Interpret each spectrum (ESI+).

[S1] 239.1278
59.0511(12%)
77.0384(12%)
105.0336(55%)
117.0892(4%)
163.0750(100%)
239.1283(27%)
Ion C13H19O4+, likely [M+H]+ of C13H18O4; structure open. Likely class: Benzene and substituted derivatives. tR 0.5 min.
Peaks:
  239.1283 = C13H19O4+ precursor
  163.0750 = C10H11O2+
  105.0336 = C7H5O+
  77.0384 = C6H5+
Structure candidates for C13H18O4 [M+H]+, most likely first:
  1-(2-hydroxypropoxy)propan-2-yl benzoate, CC(O)COCC(C)OC(=O)c1ccccc1, p=0.30
  3-(3-hydroxypropoxy)propyl benzoate, O=C(OCCCOCCCO)c1ccccc1, p=0.12
  2-(2-hydroxypropoxy)propyl benzoate, CC(O)COC(C)COC(=O)c1ccccc1, p=0.06
  1-(1-hydroxypropan-2-yloxy)propan-2-yl benzoate, CC(CO)OCC(C)OC(=O)c1ccccc1, p=0.06
  2-(1-hydroxypropan-2-yloxy)propyl benzoate, CC(CO)OC(C)COC(=O)c1ccccc1, p=0.03
  none of these, p=0.43

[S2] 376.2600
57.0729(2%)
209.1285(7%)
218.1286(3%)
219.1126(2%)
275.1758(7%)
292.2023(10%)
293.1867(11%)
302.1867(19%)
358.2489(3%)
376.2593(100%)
Composition C21H34N3O3+; not identified further. tR 0.5 min.
Peaks:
  376.2593 = C21H34N3O3+ precursor
  358.2489 = C21H32N3O2+
  302.1867 = C17H24N3O2+
  293.1867 = C16H25N2O3+
  292.2023 = C16H26N3O2+
  275.1758 = C16H23N2O2+
  219.1126 = C12H15N2O2+
  218.1286 = C12H16N3O+
  209.1285 = C11H17N2O2+

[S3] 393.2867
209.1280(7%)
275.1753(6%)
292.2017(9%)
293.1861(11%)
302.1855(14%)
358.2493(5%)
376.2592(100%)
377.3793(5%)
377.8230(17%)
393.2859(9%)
Composition C21H37N4O3+; not identified further. Likely class: Benzene and substituted derivatives. tR 0.5 min.
Peaks:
  393.2859 = C21H37N4O3+ precursor
  376.2592 = C21H34N3O3+
  358.2493 = C21H32N3O2+
  293.1861 = C16H25N2O3+
  292.2017 = C16H26N3O2+
  275.1753 = C16H23N2O2+
  209.1280 = C11H17N2O2+

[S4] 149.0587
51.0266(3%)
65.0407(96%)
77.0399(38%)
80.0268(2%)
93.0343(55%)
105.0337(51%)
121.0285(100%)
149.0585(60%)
Composition C9H9O2+; not identified further. tR 0.7 min.
Peaks:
  149.0585 = C9H9O2+ precursor
  121.0285 = C7H5O2+
  105.0337 = C7H5O+
  93.0343 = C6H5O+
Structure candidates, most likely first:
  2-Hydroxyethyl benzoate, O=C(OCCO)c1ccccc1 as [M+H-H2O]+, p=0.39
  2-phenyl-1,3-dioxolan-2-ol, OC1(c2ccccc2)OCCO1 as [M+H-H2O]+, p=0.06
  Vinyl benzoate, C=COC(=O)c1ccccc1 as [M+H]+, p=0.06
  Cinnamic acid, O=C(O)C=Cc1ccccc1 as [M+H]+, p=0.04
  none of these, p=0.45

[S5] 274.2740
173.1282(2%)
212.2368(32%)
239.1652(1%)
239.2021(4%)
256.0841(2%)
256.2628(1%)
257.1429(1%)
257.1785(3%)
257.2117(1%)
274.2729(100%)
Composition C16H36NO2+; not identified further. tR 0.8 min.
Peaks:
  274.2729 = C16H36NO2+ precursor
  212.2368 = C14H30N+

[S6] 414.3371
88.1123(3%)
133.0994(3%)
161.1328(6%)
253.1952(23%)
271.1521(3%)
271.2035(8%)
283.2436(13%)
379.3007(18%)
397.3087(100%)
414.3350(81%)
Composition C27H44NO2+; not identified further. tR 1.4 min.
Peaks:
  414.3350 = C27H44NO2+ precursor
  397.3087 = C27H41O2+
  379.3007 = C27H39O+
  253.1952 = C19H25+
  161.1328 = C12H17+

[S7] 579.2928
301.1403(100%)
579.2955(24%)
Composition C32H44NaO8+; not identified further. tR 1.5 min.
Peaks:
  579.2955 = C32H44NaO8+ precursor
  301.1403 = C16H22NaO4+

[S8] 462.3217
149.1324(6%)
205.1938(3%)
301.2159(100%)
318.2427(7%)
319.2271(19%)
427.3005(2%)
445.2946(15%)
Composition C27H44NO5+; not identified further. tR 1.7 min.
Peaks:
  445.2946 = C27H41O5+
  319.2271 = C20H31O3+
  318.2427 = C20H32NO2+
  301.2159 = C20H29O2+
  149.1324 = C11H17+

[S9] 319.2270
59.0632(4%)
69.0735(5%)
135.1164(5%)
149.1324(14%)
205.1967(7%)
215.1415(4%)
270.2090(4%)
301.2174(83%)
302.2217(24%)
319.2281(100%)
Composition C20H31O3+; not identified further. tR 1.7 min.
Peaks:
  319.2281 = C20H31O3+ precursor
  301.2174 = C20H29O2+
  149.1324 = C11H17+
  135.1164 = C10H15+

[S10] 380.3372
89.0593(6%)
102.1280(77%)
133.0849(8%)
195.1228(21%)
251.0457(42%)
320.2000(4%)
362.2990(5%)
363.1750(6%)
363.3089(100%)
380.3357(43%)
Composition C20H46NO5+; not identified further. Likely class: Organooxygen compounds. tR 1.8 min.
Peaks:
  380.3357 = C20H46NO5+ precursor
  363.3089 = C20H43O5+
  195.1228 = C8H19O5+

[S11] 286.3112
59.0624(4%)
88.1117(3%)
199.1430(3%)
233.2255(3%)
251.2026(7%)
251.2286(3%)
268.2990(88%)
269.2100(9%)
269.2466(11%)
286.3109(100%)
Ion C18H40NO+, likely [M+H]+ of C18H39NO; structure open. tR 1.9 min.
Peaks:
  286.3109 = C18H40NO+ precursor
  268.2990 = C18H38N+

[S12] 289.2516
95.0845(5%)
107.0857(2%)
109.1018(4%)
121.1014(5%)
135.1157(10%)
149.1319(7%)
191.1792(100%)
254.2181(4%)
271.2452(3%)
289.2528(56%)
Composition C20H33O+; not identified further. tR 2.1 min.
Peaks:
  289.2528 = C20H33O+ precursor
  191.1792 = C14H23+
  149.1319 = C11H17+
  121.1014 = C9H13+
  109.1018 = C8H13+
  95.0845 = C7H11+

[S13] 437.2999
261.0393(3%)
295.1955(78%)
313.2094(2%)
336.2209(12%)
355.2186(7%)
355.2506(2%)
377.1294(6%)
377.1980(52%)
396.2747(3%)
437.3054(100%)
Unknown. tR 2.3 min.

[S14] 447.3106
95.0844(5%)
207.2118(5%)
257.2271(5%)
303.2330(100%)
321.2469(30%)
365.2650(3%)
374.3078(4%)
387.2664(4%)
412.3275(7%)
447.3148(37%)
Unknown. tR 2.3 min.

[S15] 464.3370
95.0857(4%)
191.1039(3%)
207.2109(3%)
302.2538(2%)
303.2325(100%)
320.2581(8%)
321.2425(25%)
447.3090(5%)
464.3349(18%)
Composition C27H46NO5+; not identified further. tR 2.3 min.
Peaks:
  464.3349 = C27H46NO5+ precursor
  447.3090 = C27H43O5+
  321.2425 = C20H33O3+
  320.2581 = C20H34NO2+
  303.2325 = C20H31O2+
  95.0857 = C7H11+

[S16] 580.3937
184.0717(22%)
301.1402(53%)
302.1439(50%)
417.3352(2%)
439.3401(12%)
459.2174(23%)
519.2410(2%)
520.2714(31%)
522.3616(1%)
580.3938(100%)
Unknown. tR 2.4 min.

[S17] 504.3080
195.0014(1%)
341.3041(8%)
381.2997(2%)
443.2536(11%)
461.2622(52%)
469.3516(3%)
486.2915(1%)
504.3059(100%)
[M+Na]+ of LPE 18:0, C23H48NO7P; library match, given at the level the spectrum supports. Class: lysophosphatidylethanolamine. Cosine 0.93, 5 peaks. tR 2.5 min.
Peaks:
  504.3059 = C23H48NNaO7P+ precursor
  461.2622 = C21H43NaO7P+
  443.2536 = C21H41NaO6P+
  341.3041 = C21H41O3+

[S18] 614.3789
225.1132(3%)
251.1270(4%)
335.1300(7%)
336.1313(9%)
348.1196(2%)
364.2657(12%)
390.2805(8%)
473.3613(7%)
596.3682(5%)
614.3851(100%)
PE 27:4, C32H56NO8P, [M+H]+; phosphatidylethanolamine by its class-specific fragments. tR 2.6 min.
Peaks:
  614.3851 = C32H57NO8P+ precursor
  596.3682 = C32H55NO7P+
  473.3613 = C30H49O4+
  348.1196 = C14H23NO7P+
  251.1270 = C14H19O4+
  225.1132 = C12H17O4+

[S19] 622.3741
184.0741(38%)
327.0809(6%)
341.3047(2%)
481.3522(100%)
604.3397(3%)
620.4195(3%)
Composition C30H57NO10P+; not identified further. Likely class: Glycerophospholipids. tR 2.7 min.
Peaks:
  481.3522 = C28H49O6+
  184.0741 = C5H15NO4P+

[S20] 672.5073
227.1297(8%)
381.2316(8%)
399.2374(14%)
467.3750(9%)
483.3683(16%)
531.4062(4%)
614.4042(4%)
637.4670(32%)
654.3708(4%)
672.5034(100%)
Composition C37H70NO9+; not identified further. Likely class: Glycerolipids. tR 3.1 min.
Peaks:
  672.5034 = C37H70NO9+ precursor
  637.4670 = C37H65O8+
  483.3683 = C28H51O6+
  467.3750 = C28H51O5+
  399.2374 = C21H35O7+
  227.1297 = C15H17NO+•

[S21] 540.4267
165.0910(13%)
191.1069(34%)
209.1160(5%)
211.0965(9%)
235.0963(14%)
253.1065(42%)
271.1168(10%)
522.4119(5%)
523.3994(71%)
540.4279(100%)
Tentative composition C31H58NO6+. tR 3.3 min.
Peaks:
  540.4279 = C31H58NO6+ precursor
  523.3994 = C31H55O6+
  271.1168 = C13H19O6+
  253.1065 = C13H17O5+
  235.0963 = C13H15O4+
  211.0965 = C11H15O4+
  209.1160 = C12H17O3+
  191.1069 = C12H15O2+
  165.0910 = C10H13O2+

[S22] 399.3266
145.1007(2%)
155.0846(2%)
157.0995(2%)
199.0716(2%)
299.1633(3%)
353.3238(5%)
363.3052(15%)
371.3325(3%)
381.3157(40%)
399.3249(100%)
Composition C27H43O2+; not identified further. Likely class: Steroids and steroid derivatives. tR 3.4 min.
Peaks:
  399.3249 = C27H43O2+ precursor
  381.3157 = C27H41O+
  371.3325 = C26H43O+
  363.3052 = C27H39+
  155.0846 = C12H11+
  145.1007 = C11H13+
Structure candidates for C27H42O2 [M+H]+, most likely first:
  CC(C)CCCC(C)C1CCC2C3=CC=C4CC(O)C5OC5C4(C)C3CCC21C, p=0.09
  C=C1C(=CC=C2CCCC3(C)C2CCC3C(C)CCCC(C)C)CC2(O)CC1O2, p=0.04
  CC(C)CCCC(C)C1CC=C2C3=C(CCC21C)C1(C)CCC(O)CC1CC3=O, p=0.03
  none of these, p=0.84

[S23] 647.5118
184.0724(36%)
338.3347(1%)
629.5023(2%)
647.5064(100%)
SM 30:1;O2, C35H71N2O6P, [M+H]+; sphingomyelin by its class-specific fragments. tR 4.3 min.
Peaks:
  647.5064 = C35H72N2O6P+ precursor
  629.5023 = C35H70N2O5P+
  184.0724 = C5H15NO4P+

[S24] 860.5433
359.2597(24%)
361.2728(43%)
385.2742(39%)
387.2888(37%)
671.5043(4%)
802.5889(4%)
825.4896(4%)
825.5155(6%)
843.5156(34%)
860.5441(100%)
Composition C48H79NO10P+; not identified further. Likely class: Glycerophospholipids. tR 4.5 min.
Peaks:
  860.5441 = C48H79NO10P+ precursor
  843.5156 = C48H76O10P+
  671.5043 = C45H67O4+
  387.2888 = C25H39O3+
  385.2742 = C25H37O3+
  361.2728 = C23H37O3+

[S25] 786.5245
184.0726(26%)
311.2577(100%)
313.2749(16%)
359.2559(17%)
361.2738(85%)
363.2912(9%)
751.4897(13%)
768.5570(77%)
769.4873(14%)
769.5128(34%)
Composition C42H77NO10P+; not identified further. Likely class: Glycerophospholipids. tR 4.6 min.
Peaks:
  751.4897 = C42H72O9P+
  361.2738 = C23H37O3+
  359.2559 = C23H35O3+
  313.2749 = C19H37O3+
  311.2577 = C19H35O3+
  184.0726 = C5H15NO4P+

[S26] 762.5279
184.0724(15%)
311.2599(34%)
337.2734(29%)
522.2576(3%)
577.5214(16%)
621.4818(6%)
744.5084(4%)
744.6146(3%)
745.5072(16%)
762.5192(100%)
Fragments are those of a phosphatidylserine. Mass fits PS 34:1, C40H76NO10P, as [M+H]+. tR 4.7 min.
Peaks:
  762.5192 = C40H77NO10P+ precursor
  621.4818 = C34H70O7P+
  577.5214 = C37H69O4+
  337.2734 = C21H37O3+
  311.2599 = C22H33N+•

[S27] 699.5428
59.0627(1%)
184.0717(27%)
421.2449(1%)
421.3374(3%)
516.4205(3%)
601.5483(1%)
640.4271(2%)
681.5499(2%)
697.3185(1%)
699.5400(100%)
Fragments are those of a sphingomyelin. Mass fits SM 34:3;O2, C39H75N2O6P, as [M+H]+. tR 4.7 min.
Peaks:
  699.5400 = C39H76N2O6P+ precursor
  421.2449 = C19H38N2O6P+

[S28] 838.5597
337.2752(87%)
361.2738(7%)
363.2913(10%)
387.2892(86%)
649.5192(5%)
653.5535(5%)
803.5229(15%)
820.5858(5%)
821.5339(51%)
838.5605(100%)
Composition C46H81NO10P+; not identified further. Likely class: Glycerophospholipids. tR 4.9 min.
Peaks:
  838.5605 = C46H81NO10P+ precursor
  821.5339 = C46H78O10P+
  803.5229 = C46H76O9P+
  387.2892 = C25H39O3+
  361.2738 = C23H37O3+
  337.2752 = C21H37O3+

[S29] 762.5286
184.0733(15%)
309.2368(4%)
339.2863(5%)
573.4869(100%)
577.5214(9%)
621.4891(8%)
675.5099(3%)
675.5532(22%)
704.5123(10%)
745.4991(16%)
Lipid: PG 34:3 (C40H73O10P, [M+NH4]+). Sum composition; the individual chains are not resolved. tR 5.0 min.
Peaks:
  745.4991 = C40H74O10P+
  577.5214 = C37H69O4+
  573.4869 = C37H65O4+

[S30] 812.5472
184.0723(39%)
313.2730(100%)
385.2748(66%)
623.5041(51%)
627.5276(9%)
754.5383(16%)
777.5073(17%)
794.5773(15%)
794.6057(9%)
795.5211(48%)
Composition C44H79NO10P+; not identified further. Likely class: Glycerophospholipids. tR 5.1 min.
Peaks:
  777.5073 = C44H74O9P+
  754.5383 = C42H77NO8P+
  623.5041 = C41H67O4+
  385.2748 = C25H37O3+
  313.2730 = C19H37O3+
  184.0723 = C5H15NO4P+

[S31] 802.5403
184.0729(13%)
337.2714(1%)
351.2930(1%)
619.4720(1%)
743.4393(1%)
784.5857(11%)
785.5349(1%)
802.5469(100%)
Level 3: PC 38:8 | C46H76NO8P | [M+H]+. tR 5.1 min.
Peaks:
  802.5469 = C46H77NO8P+ precursor
  184.0729 = C5H15NO4P+

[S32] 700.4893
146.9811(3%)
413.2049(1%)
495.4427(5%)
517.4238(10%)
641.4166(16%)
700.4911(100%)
Lipid PC 28:0 (C36H72NO8P, [M+Na]+), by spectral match. Class: phosphatidylcholine. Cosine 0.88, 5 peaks. tR 5.1 min.
Peaks:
  700.4911 = C36H72NNaO8P+ precursor
  641.4166 = C33H63NaO8P+
  413.2049 = C19H35NaO6P+
  146.9811 = C2H5NaO4P+

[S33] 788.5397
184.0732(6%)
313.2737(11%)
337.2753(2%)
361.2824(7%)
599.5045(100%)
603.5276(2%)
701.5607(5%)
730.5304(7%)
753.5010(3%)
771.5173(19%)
Ion C42H79NO10P+, likely [M+NH4]+ of C42H75O10P; structure open. Likely class: Glycerophospholipids. tR 5.1 min.
Peaks:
  771.5173 = C42H76O10P+
  599.5045 = C39H67O4+
  313.2737 = C19H37O3+
  184.0732 = C5H15NO4P+

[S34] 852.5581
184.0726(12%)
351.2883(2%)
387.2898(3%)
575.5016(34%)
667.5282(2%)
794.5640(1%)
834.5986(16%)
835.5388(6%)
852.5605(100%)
Composition C43H83NO13P+; not identified further. tR 5.2 min.
Peaks:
  852.5605 = C43H83NO13P+ precursor
  667.5282 = C36H76O8P+
  575.5016 = C37H67O4+
  387.2898 = C25H39O3+
  351.2883 = C22H39O3+
  184.0726 = C5H15NO4P+

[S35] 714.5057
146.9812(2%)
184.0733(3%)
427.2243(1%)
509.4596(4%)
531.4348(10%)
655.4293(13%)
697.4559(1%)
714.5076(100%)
Ion C37H74NNaO8P+, likely [M+Na]+ of C37H74NO8P; structure open. tR 5.5 min.
Peaks:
  714.5076 = C37H74NNaO8P+ precursor
  655.4293 = C34H65NaO8P+
  509.4596 = C35H59NO+•
  146.9812 = C2H5NaO4P+

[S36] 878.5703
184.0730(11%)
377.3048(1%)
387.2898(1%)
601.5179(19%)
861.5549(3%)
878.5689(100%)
phosphatidylcholine; PC 44:12; C52H80NO8P; [M+H]+. tR 5.5 min.
Peaks:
  878.5689 = C52H81NO8P+ precursor
  601.5179 = C39H69O4+
  387.2898 = C25H39O3+
  377.3048 = C24H41O3+
  184.0730 = C5H15NO4P+

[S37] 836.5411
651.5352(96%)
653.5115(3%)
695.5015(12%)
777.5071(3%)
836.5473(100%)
[M+H]+ of PS 40:6, C46H78NO10P (rule-based lipid annotation). tR 5.6 min.
Peaks:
  836.5473 = C46H79NO10P+ precursor
  695.5015 = C40H72O7P+

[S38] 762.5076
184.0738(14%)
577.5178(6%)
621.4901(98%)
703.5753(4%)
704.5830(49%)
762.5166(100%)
Level 4: C43H73NO8P+. tR 5.7 min.
Peaks:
  621.4901 = C41H65O4+
  577.5178 = C37H69O4+
  184.0738 = C5H15NO4P+

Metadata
Species: Mus musculus
Genotype: wild type
Material: macrophages
Method: QTOF positive mode
Project: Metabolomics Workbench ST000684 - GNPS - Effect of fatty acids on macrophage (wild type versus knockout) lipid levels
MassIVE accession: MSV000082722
